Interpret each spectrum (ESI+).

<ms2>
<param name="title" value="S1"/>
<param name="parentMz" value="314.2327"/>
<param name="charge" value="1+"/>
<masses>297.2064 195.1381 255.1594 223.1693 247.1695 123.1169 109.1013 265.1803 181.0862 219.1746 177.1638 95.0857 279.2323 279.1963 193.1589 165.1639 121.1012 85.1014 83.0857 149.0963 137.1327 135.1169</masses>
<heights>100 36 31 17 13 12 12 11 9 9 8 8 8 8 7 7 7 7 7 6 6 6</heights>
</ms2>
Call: Ion formula C17H32NO4+; adduct and structure open. (p = 0.99). Eluted at 595 s.
Peak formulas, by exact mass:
  83.0857: C6H11+
  85.1014: C6H13+
  95.0857: C7H11+
  109.1013: C8H13+
  121.1012: C9H13+
  123.1169: C9H15+
  135.1169: C10H15+
  137.1327: C10H17+
  149.0963: C10H13O+
  165.1639: C12H21+
  177.1638: C13H21+
  193.1589: C13H21O+
  195.1381: C12H19O2+
  219.1746: C15H23O+
  223.1693: C14H23O2+
  247.1695: C16H23O2+
  255.1594: C14H23O4+
  265.1803: C16H25O3+
  279.1963: C17H27O3+
  297.2064: C17H29O4+

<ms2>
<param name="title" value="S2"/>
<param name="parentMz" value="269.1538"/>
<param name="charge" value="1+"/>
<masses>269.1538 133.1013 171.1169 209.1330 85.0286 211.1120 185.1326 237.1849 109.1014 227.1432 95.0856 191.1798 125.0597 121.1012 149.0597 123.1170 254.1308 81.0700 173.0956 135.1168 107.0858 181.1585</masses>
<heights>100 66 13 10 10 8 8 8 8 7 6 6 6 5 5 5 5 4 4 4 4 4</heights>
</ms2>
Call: Ion formula C18H21O2+; adduct and structure open. (p = 1.00). Eluted at 617 s.
Peak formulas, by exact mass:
  81.0700: C6H9+
  85.0286: C4H5O2+
  95.0856: C7H11+
  107.0858: C8H11+
  109.1014: C8H13+
  121.1012: C9H13+
  123.1170: C9H15+
  125.0597: C7H9O2+
  133.1013: C10H13+
  135.1168: C10H15+
  149.0597: C9H9O2+
  171.1169: C13H15+
  173.0956: C12H13O+
  185.1326: C14H17+
  209.1330: C16H17+
  211.1120: C15H15O+
  227.1432: C16H19O+
  269.1538: C18H21O2+ (precursor)

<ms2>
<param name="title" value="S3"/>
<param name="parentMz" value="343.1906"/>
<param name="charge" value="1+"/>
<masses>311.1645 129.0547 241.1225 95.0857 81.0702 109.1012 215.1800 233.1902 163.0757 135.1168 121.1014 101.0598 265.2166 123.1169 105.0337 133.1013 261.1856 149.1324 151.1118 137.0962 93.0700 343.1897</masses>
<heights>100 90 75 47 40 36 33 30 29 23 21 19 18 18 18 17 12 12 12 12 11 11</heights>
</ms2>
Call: Ion formula C21H27O4+; adduct and structure open. (p = 1.00). Eluted at 608 s.
Peak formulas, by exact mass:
  81.0702: C6H9+
  93.0700: C7H9+
  95.0857: C7H11+
  101.0598: C5H9O2+
  105.0337: C7H5O+
  109.1012: C8H13+
  121.1014: C9H13+
  123.1169: C9H15+
  129.0547: C6H9O3+
  133.1013: C10H13+
  135.1168: C10H15+
  137.0962: C9H13O+
  149.1324: C11H17+
  151.1118: C10H15O+
  163.0757: C10H11O2+
  215.1800: C16H23+
  241.1225: C16H17O2+
  261.1856: C17H25O2+
  311.1645: C20H23O3+
  343.1897: C21H27O4+ (precursor)

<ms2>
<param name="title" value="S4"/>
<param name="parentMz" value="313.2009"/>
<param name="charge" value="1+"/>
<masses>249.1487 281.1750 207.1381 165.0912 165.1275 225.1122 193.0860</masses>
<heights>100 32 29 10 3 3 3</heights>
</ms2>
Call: Tentative composition C17H29O5+. (p = 0.87). Eluted at 600 s.
Peak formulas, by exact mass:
  165.0912: C10H13O2+
  207.1381: C13H19O2+
  249.1487: C15H21O3+
  281.1750: C16H25O4+

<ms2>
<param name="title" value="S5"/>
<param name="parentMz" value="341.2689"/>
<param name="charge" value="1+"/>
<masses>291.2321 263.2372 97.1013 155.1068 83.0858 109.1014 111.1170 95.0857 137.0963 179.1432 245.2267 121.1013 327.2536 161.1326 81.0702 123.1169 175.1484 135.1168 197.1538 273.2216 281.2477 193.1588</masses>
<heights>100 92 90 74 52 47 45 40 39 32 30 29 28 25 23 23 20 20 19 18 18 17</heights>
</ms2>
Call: Ion formula C20H37O4+; adduct and structure open. (p = 1.00). Eluted at 631 s.
Peak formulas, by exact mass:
  81.0702: C6H9+
  83.0858: C6H11+
  95.0857: C7H11+
  97.1013: C7H13+
  109.1014: C8H13+
  111.1170: C8H15+
  121.1013: C9H13+
  123.1169: C9H15+
  135.1168: C10H15+
  137.0963: C9H13O+
  155.1068: C9H15O2+
  161.1326: C12H17+
  175.1484: C13H19+
  179.1432: C12H19O+
  193.1588: C13H21O+
  197.1538: C12H21O2+
  245.2267: C18H29+
  263.2372: C18H31O+
  273.2216: C19H29O+
  281.2477: C18H33O2+
  291.2321: C19H31O2+
  327.2536: C19H35O4+

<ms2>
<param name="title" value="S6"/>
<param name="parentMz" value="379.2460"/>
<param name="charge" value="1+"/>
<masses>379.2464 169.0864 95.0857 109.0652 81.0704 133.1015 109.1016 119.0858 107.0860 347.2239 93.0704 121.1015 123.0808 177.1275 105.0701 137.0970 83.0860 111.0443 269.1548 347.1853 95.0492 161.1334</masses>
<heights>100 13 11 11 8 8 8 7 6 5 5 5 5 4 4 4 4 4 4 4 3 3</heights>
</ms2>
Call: Ion formula C20H36NaO5+; adduct and structure open. Another ion of the same compound would help confirm this. (p = 0.90). Eluted at 602 s.
Peak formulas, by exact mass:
  81.0704: C6H9+
  83.0860: C6H11+
  93.0704: C7H9+
  95.0492: C6H7O+
  95.0857: C7H11+
  105.0701: C8H9+
  107.0860: C8H11+
  109.0652: C7H9O+
  109.1016: C8H13+
  111.0443: C6H7O2+
  119.0858: C9H11+
  121.1015: C9H13+
  123.0808: C8H11O+
  133.1015: C10H13+
  137.0970: C9H13O+
  161.1334: C12H17+
  169.0864: C9H13O3+
  177.1275: C12H17O+
  379.2464: C20H36NaO5+ (precursor)

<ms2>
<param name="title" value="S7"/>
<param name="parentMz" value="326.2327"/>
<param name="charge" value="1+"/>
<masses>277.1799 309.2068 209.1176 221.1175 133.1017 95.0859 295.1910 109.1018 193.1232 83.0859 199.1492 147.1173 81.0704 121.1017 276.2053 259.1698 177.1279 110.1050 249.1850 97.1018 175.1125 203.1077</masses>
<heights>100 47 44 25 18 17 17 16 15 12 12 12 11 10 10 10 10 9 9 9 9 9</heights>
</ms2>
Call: Ion formula C18H32NO4+; adduct and structure open. (p = 1.00). Eluted at 611 s.
Peak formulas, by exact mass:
  81.0704: C6H9+
  83.0859: C6H11+
  95.0859: C7H11+
  97.1018: C7H13+
  109.1018: C8H13+
  121.1017: C9H13+
  133.1017: C10H13+
  147.1173: C11H15+
  175.1125: C12H15O+
  177.1279: C12H17O+
  193.1232: C12H17O2+
  199.1492: C15H19+
  209.1176: C12H17O3+
  249.1850: C16H25O2+
  259.1698: C17H23O2+
  277.1799: C17H25O3+
  295.1910: C17H27O4+
  309.2068: C18H29O4+

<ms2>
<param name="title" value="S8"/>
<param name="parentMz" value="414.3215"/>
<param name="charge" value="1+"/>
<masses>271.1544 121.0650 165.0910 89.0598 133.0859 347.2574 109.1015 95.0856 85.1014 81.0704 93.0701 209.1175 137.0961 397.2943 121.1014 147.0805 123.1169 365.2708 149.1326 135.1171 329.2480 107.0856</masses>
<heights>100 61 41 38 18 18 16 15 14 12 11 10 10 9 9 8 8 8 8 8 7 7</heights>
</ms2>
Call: Ion formula C23H44NO5+; adduct and structure open. (p = 1.00). Eluted at 621 s.
Peak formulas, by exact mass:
  81.0704: C6H9+
  85.1014: C6H13+
  93.0701: C7H9+
  95.0856: C7H11+
  107.0856: C8H11+
  109.1015: C8H13+
  121.0650: C8H9O+
  121.1014: C9H13+
  123.1169: C9H15+
  135.1171: C10H15+
  137.0961: C9H13O+
  147.0805: C10H11O+
  149.1326: C11H17+
  165.0910: C10H13O2+
  209.1175: C12H17O3+
  271.1544: C14H23O5+
  329.2480: C22H33O2+
  397.2943: C23H41O5+

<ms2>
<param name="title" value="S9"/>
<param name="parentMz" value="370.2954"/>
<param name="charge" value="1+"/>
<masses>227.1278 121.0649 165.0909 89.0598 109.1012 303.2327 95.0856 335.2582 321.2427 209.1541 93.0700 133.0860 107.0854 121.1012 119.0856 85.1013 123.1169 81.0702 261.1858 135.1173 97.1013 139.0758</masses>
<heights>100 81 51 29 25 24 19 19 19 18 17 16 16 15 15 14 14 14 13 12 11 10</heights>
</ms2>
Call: C21H40NO4+; most likely C21H36O4 as [M+NH4]+. No structure assigned. (p = 0.91). Eluted at 624 s.
Peak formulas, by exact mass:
  81.0702: C6H9+
  85.1013: C6H13+
  93.0700: C7H9+
  95.0856: C7H11+
  97.1013: C7H13+
  107.0854: C8H11+
  109.1012: C8H13+
  119.0856: C9H11+
  121.0649: C8H9O+
  121.1012: C9H13+
  123.1169: C9H15+
  135.1173: C10H15+
  139.0758: C8H11O2+
  165.0909: C10H13O2+
  209.1541: C13H21O2+
  227.1278: C12H19O4+
  303.2327: C20H31O2+
  321.2427: C20H33O3+
  335.2582: C21H35O3+

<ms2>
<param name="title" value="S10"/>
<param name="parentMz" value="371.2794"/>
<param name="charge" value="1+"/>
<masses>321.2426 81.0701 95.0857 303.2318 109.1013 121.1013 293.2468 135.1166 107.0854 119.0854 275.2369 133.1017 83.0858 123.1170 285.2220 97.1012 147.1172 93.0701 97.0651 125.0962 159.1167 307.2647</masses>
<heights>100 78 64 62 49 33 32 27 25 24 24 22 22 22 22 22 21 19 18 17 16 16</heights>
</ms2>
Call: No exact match. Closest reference: Nephromopsic acid, CCCCCCCCCCCCCC1OC(=O)C(C)C1C(=O)O ([M+CH3OH+H]+ 359.2792), shifted by +12.0000 (+C). 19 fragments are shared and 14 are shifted. That gives C20H34O4 ([M+CH3OH+H]+). Treat the relationship as a lead only. Eluted at 605 s.
Peak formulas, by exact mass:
  81.0701: C6H9+
  83.0858: C6H11+
  93.0701: C7H9+
  95.0857: C7H11+
  97.1012: C7H13+
  107.0854: C8H11+
  109.1013: C8H13+
  119.0854: C9H11+
  121.1013: C9H13+
  123.1170: C9H15+
  133.1017: C10H13+
  135.1166: C10H15+
  147.1172: C11H15+
  159.1167: C12H15+
  275.2369: C19H31O+
  285.2220: C20H29O+
  303.2318: C20H31O2+
  321.2426: C20H33O3+

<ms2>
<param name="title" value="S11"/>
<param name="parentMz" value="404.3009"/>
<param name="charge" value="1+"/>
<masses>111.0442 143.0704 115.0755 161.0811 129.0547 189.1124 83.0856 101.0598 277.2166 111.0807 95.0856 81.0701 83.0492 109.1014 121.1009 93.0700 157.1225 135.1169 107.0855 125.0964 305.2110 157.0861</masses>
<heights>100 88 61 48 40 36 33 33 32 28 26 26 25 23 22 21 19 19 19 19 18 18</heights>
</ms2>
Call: C21H42NO6+; most likely C21H38O6 as [M+NH4]+. No structure assigned. Likely class: Fatty Acyls. (p = 1.00). Eluted at 616 s.
Peak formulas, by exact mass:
  81.0701: C6H9+
  83.0492: C5H7O+
  83.0856: C6H11+
  93.0700: C7H9+
  95.0856: C7H11+
  101.0598: C5H9O2+
  107.0855: C8H11+
  109.1014: C8H13+
  111.0442: C6H7O2+
  111.0807: C7H11O+
  115.0755: C6H11O2+
  121.1009: C9H13+
  125.0964: C8H13O+
  129.0547: C6H9O3+
  135.1169: C10H15+
  143.0704: C7H11O3+
  157.0861: C8H13O3+
  157.1225: C9H17O2+
  161.0811: C7H13O4+
  189.1124: C9H17O4+
  277.2166: C18H29O2+
  305.2110: C19H29O3+

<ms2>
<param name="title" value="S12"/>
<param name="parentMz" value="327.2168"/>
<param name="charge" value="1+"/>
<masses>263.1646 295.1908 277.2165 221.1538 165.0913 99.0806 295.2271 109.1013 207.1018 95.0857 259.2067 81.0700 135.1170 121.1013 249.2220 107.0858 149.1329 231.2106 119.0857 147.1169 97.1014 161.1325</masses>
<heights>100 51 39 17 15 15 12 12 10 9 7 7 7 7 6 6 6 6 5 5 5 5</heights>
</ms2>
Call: C18H31O5+; most likely C18H30O5 as [M+H]+. No structure assigned. (p = 0.90). Eluted at 617 s.
Peak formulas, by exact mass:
  81.0700: C6H9+
  95.0857: C7H11+
  97.1014: C7H13+
  99.0806: C6H11O+
  107.0858: C8H11+
  109.1013: C8H13+
  119.0857: C9H11+
  121.1013: C9H13+
  135.1170: C10H15+
  147.1169: C11H15+
  149.1329: C11H17+
  161.1325: C12H17+
  165.0913: C10H13O2+
  221.1538: C14H21O2+
  231.2106: C17H27+
  249.2220: C17H29O+
  263.1646: C16H23O3+
  295.1908: C17H27O4+

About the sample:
Source given for the study: environmental samples
Material: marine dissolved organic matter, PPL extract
Method: laboratory 1
Extract: PPL solid-phase extraction
Study: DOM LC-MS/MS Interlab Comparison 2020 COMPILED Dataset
